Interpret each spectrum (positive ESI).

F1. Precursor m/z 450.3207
m/z = 414.300 intensity = 999 ann = C26H40NO3+
m/z = 339.267 intensity = 639 ann = C24H35O+
m/z = 201.163 intensity = 460 ann = C15H21+
m/z = 321.256 intensity = 380 ann = C24H33+
m/z = 215.178 intensity = 340 ann = C16H23+
m/z = 158.081 intensity = 309 ann = C7H12NO3+
m/z = 175.148 intensity = 253 ann = C13H19+
m/z = 415.305 intensity = 247
m/z = 161.132 intensity = 225 ann = C12H17+
m/z = 149.131 intensity = 182 ann = C11H17+
m/z = 159.116 intensity = 178 ann = C12H15+
m/z = 147.115 intensity = 167 ann = C11H15+
m/z = 340.271 intensity = 160
m/z = 133.100 intensity = 159 ann = C10H13+
Glycoursodeoxycholic acid, C26H43NO5, [M+H]+, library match (level 2). SMILES CC(CCC(=O)NCC(=O)O)C1CCC2C3C(O)CC4CC(O)CCC4(C)C3CCC12C Alternative with the same formula: glycodeoxycholic acid (CC(CCC(=O)NCC(=O)O)C1CCC2C3CCC4CC(O)CCC4(C)C3CC(O)C12C). Compound class: Lipids and lipid-like molecules / Steroids and steroid derivatives. Retention 7.3 min.

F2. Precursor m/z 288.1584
m/z = 135.043 intensity = 999 ann = C8H7O2+
m/z = 138.089 intensity = 388 ann = C8H12NO+
m/z = 288.159 intensity = 280 ann = C17H22NO3+ (precursor)
m/z = 136.047 intensity = 152
m/z = 153.113 intensity = 104
m/z = 166.088 intensity = 100
m/z = 166.122 intensity = 81 ann = C10H16NO+
m/z = 131.047 intensity = 69 ann = C9H7O+
m/z = 151.042 intensity = 55
m/z = 201.053 intensity = 53
m/z = 161.060 intensity = 50 ann = C10H9O2+
m/z = 157.068 intensity = 39
m/z = 118.066 intensity = 38
m/z = 141.064 intensity = 37
[M+H]+ of C17H21NO3. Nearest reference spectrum Piperanine, O=C(C=CCCc1ccc2c(c1)OCO2)N1CCCCC1; the fit is partial, so an isomer is as likely. Retention 7.4 min.

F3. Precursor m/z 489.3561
m/z = 205.158 intensity = 999 ann = C14H21O+
m/z = 201.162 intensity = 616 ann = C15H21+
m/z = 407.330 intensity = 574 ann = C29H43O+
m/z = 189.163 intensity = 570 ann = C14H21+
m/z = 187.147 intensity = 408 ann = C14H19+
m/z = 219.173 intensity = 405 ann = C15H23O+
m/z = 177.163 intensity = 379 ann = C13H21+
m/z = 425.340 intensity = 359 ann = C29H45O2+
m/z = 203.179 intensity = 224
m/z = 453.180 intensity = 214
m/z = 207.174 intensity = 206 ann = C14H23O+
m/z = 453.339 intensity = 204 ann = C30H45O3+
m/z = 145.101 intensity = 203 ann = C11H13+
m/z = 175.147 intensity = 202 ann = C13H19+
Tentative: euscaphic acid (C30H48O5, [M+H]+), C1(O)CC2(C)C(CCC3(C)C2CC=C2C4C(C(=O)O)(CCC(C)C4(C)O)CCC23C)C(C)(C)C1O, or a close isomer. Ambiguous: arjunic acid (CC1(C)CCC2(C(=O)O)CCC3(C)C(=CCC4C5(C)CC(O)C(O)C(C)(C)C5CCC43C)C2C1O) fits too. Compound class: Prenol lipids. Retention 7.5 min.

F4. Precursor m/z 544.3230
m/z = 490.291 intensity = 999 ann = C31H40NO4+
m/z = 337.250 intensity = 784 ann = C24H33O+
m/z = 236.090 intensity = 375 ann = C12H14NO4+
m/z = 491.294 intensity = 350
m/z = 319.239 intensity = 284 ann = C24H31+
m/z = 227.141 intensity = 262 ann = C16H19O+
m/z = 213.161 intensity = 190 ann = C16H21+
m/z = 199.146 intensity = 184 ann = C15H19+
m/z = 338.254 intensity = 175
m/z = 209.130 intensity = 174 ann = C16H17+
m/z = 510.089 intensity = 152
m/z = 185.129 intensity = 147
m/z = 218.079 intensity = 135 ann = C12H12NO3+
m/z = 528.099 intensity = 132
Ion formula C31H46NO7+; adduct and structure open. Likely class: Steroids and steroid derivatives. Retention 7.5 min.

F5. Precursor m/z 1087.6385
m/z = 490.291 intensity = 999 ann = C31H40NO4+
m/z = 508.301 intensity = 460
m/z = 544.322 intensity = 460
m/z = 526.312 intensity = 331
m/z = 491.295 intensity = 275
m/z = 337.250 intensity = 191
m/z = 509.305 intensity = 149
m/z = 545.326 intensity = 117
m/z = 527.314 intensity = 111
m/z = 492.298 intensity = 49
m/z = 338.253 intensity = 44
m/z = 546.108 intensity = 36
m/z = 319.239 intensity = 36
m/z = 510.307 intensity = 28
Ion formula C62H91N2O14+; adduct and structure open. Likely class: Steroids and steroid derivatives. Retention 7.5 min.

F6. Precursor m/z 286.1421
m/z = 201.053 intensity = 999 ann = C12H9O3+ (*C(=O)C=CC=Cc1ccc2c(c1)OCO2)
m/z = 135.043 intensity = 279 ann = C8H7O2+
m/z = 143.048 intensity = 249 ann = C10H7O+
m/z = 115.053 intensity = 234 ann = C9H7+
m/z = 171.043 intensity = 215 ann = C11H7O2+
m/z = 286.142 intensity = 135 ann = C17H20NO3+ (precursor)
m/z = 202.056 intensity = 128
m/z = 173.058 intensity = 92 ann = C11H9O2+ (*C=CC=Cc1ccc2c(c1)OCO2)
m/z = 159.043 intensity = 67 ann = C10H7O2+
m/z = 151.098 intensity = 33
m/z = 172.046 intensity = 29
m/z = 136.046 intensity = 27
m/z = 116.056 intensity = 25
m/z = 144.052 intensity = 20
Piperine, C17H19NO3, [M+H]+, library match (level 2). SMILES O=C(C=CC=Cc1ccc2c(c1)OCO2)N1CCCCC1. (Alkaloids and derivatives). Retention 7.5 min.

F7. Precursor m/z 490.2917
m/z = 184.072 intensity = 999 ann = C5H15NO4P+
m/z = 201.163 intensity = 585 ann = C15H21+
m/z = 161.129 intensity = 375
m/z = 352.167 intensity = 361
m/z = 159.115 intensity = 324 ann = C12H15+
m/z = 236.088 intensity = 311
m/z = 456.343 intensity = 300
m/z = 177.163 intensity = 251 ann = C13H21+
m/z = 121.099 intensity = 248 ann = C9H13+
m/z = 147.113 intensity = 247
m/z = 205.156 intensity = 241 ann = C14H21O+
m/z = 215.178 intensity = 204 ann = C16H23+
m/z = 218.079 intensity = 204
m/z = 239.176 intensity = 193
lysophosphatidylcholine; LPC 16:3; C24H44NO7P; [M+H]+. Retention 7.6 min.

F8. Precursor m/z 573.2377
m/z = 286.142 intensity = 999
m/z = 438.206 intensity = 727
m/z = 292.148 intensity = 665 ann = C20H19FN+
m/z = 290.132 intensity = 597 ann = C20H17FN+
m/z = 250.102 intensity = 451 ann = C17H13FN+
m/z = 464.185 intensity = 425
m/z = 201.053 intensity = 385
m/z = 573.239 intensity = 275 ann = C33H34FN2O6+ (precursor)
m/z = 287.146 intensity = 251
m/z = 420.195 intensity = 205
m/z = 316.111 intensity = 196
m/z = 439.211 intensity = 186
m/z = 291.135 intensity = 176
m/z = 251.106 intensity = 170
Likely formula C33H33FN2O6 ([M+H]+, ion C33H34FN2O6+). Retention 7.8 min.
Candidates for C33H33FN2O6 [M+H]+, with the chance of each: CC(C)c1c(C(=O)Nc2ccc(O)cc2)c(-c2ccccc2)c(-c2ccc(F)cc2)n1CCC(O)CC(=O)CC(=O)O (in silico) 7%; CC(C)c1c(C(=O)Nc2ccccc2O)c(-c2ccccc2)c(-c2ccc(F)cc2)n1CCC(=O)CC(O)CC(=O)O (in silico) 3%; something else 90%

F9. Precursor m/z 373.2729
m/z = 145.099 intensity = 999 ann = C11H13+
m/z = 161.132 intensity = 850 ann = C12H17+
m/z = 109.100 intensity = 804 ann = C8H13+
m/z = 357.277 intensity = 802
m/z = 135.117 intensity = 766 ann = C10H15+
m/z = 147.114 intensity = 741 ann = C11H15+
m/z = 309.254 intensity = 702 ann = C23H33+
m/z = 339.265 intensity = 698
m/z = 213.162 intensity = 674 ann = C16H21+
m/z = 201.162 intensity = 567 ann = C15H21+
m/z = 121.101 intensity = 506 ann = C9H13+
m/z = 321.257 intensity = 495
m/z = 133.100 intensity = 475 ann = C10H13+
m/z = 355.263 intensity = 473 ann = C24H35O2+
Ion formula C24H37O3+; adduct and structure open. Retention 7.8 min.
Candidates for C24H38O4 [M+H-H2O]+, with the chance of each: 12-Ketolithocholic acid, CC(CCC(=O)O)C1CCC2C3CCC4CC(O)CCC4(C)C3CC(=O)C12C 17%; 7beta-Hydroxy-12-oxo-5beta-cholan-24-oic Acid, CC(CCC(=O)O)C1CCC2C3C(O)CC4CCCCC4(C)C3CC(=O)C12C 6%; 3beta-Hydroxy-11-oxo-5beta-cholan-24-oic Acid, CC(CCC(=O)O)C1CCC2C3CCC4CC(O)CCC4(C)C3C(=O)CC12C 4%; something else 73%

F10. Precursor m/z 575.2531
m/z = 440.222 intensity = 999
m/z = 441.224 intensity = 296
m/z = 292.148 intensity = 240 ann = C20H19FN+
m/z = 466.200 intensity = 232
m/z = 250.101 intensity = 198 ann = C17H13FN+
m/z = 422.211 intensity = 165
m/z = 380.164 intensity = 124
m/z = 467.204 intensity = 73
m/z = 276.117 intensity = 72 ann = C19H15FN+
m/z = 362.154 intensity = 69
m/z = 442.228 intensity = 57
m/z = 293.151 intensity = 50
m/z = 251.105 intensity = 48
m/z = 575.253 intensity = 45 ann = C33H36FN2O6+ (precursor)
Level 3: C33H35FN2O6 | [M+H]+ | para-Hydroxyatorvastatin or isomer | CC(C)c1c(C(=O)Nc2ccc(O)cc2)c(-c2ccccc2)c(-c2ccc(F)cc2)n1CCC(O)CC(O)CC(=O)O Could also be ortho-Hydroxyatorvastatin (CC(C)c1c(C(=O)Nc2ccccc2O)c(-c2ccccc2)c(-c2ccc(F)cc2)n1CCC(O)CC(O)CC(=O)O). Retention 7.9 min.

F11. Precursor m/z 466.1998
m/z = 466.200 intensity = 999 ann = C27H29FNO5+ (precursor)
m/z = 306.126 intensity = 304 ann = C20H17FNO+
m/z = 362.152 intensity = 212
m/z = 406.178 intensity = 210 ann = C25H25FNO3+
m/z = 276.079 intensity = 164 ann = C18H11FNO+
m/z = 318.125 intensity = 114
m/z = 302.094 intensity = 91 ann = C20H13FNO+
m/z = 320.140 intensity = 80
m/z = 307.130 intensity = 77
m/z = 264.080 intensity = 76 ann = C17H11FNO+
m/z = 290.132 intensity = 72 ann = C20H17FN+
m/z = 407.180 intensity = 64
m/z = 277.082 intensity = 62
m/z = 363.155 intensity = 57
Likely formula C27H28FNO5 ([M+H]+, ion C27H29FNO5+). Retention 8.0 min.
Candidates, with the chance of each: CC(C)c1c(C(=O)O)c(-c2ccccc2)c(-c2ccc(F)cc2)n1CCC1CC(O)CC(=O)O1 as [M+H]+ 8%; CC(C)n1c(CCC2CC(O)CC(=O)O2)c(-c2ccc(F)cc2)c(-c2ccccc2)c1C(=O)O as [M+H]+ 7%; CC(C)c1c2c(c(-c3ccc(F)cc3)n1CCC(O)CC(O)CC(=O)O)-c1ccccc1C2=O as [M+H]+ (in silico) 7%; CC(C)c1c(C(=O)O)c(-c2ccccc2)c(-c2ccc(F)cc2)n1CCC(O)CC(O)CC(=O)O as [M+H-H2O]+ 4%; something else 74%

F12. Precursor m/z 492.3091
m/z = 184.072 intensity = 999 ann = C5H15NO4P+
m/z = 165.090 intensity = 686 ann = C10H13O2+
m/z = 492.305 intensity = 328 ann = C24H47NO7P+ (precursor)
m/z = 321.253 intensity = 319 ann = C17H38O3P+
m/z = 104.107 intensity = 292 ann = C5H14NO+
m/z = 215.177 intensity = 273 ann = C16H23+
m/z = 124.999 intensity = 271 ann = C2H6O4P+
m/z = 109.099 intensity = 249 ann = C8H13+
m/z = 121.101 intensity = 225 ann = C9H13+
m/z = 157.102 intensity = 217 ann = C12H13+
m/z = 166.091 intensity = 200
m/z = 205.117 intensity = 200
m/z = 133.098 intensity = 195
m/z = 119.086 intensity = 191 ann = C9H11+
lysophosphatidylcholine; LPC 16:2; C24H46NO7P; [M+H]+. Retention 8.1 min.

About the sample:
The study covers: Homo sapiens, Rattus norvegicus
MS platform: maXis
Preparation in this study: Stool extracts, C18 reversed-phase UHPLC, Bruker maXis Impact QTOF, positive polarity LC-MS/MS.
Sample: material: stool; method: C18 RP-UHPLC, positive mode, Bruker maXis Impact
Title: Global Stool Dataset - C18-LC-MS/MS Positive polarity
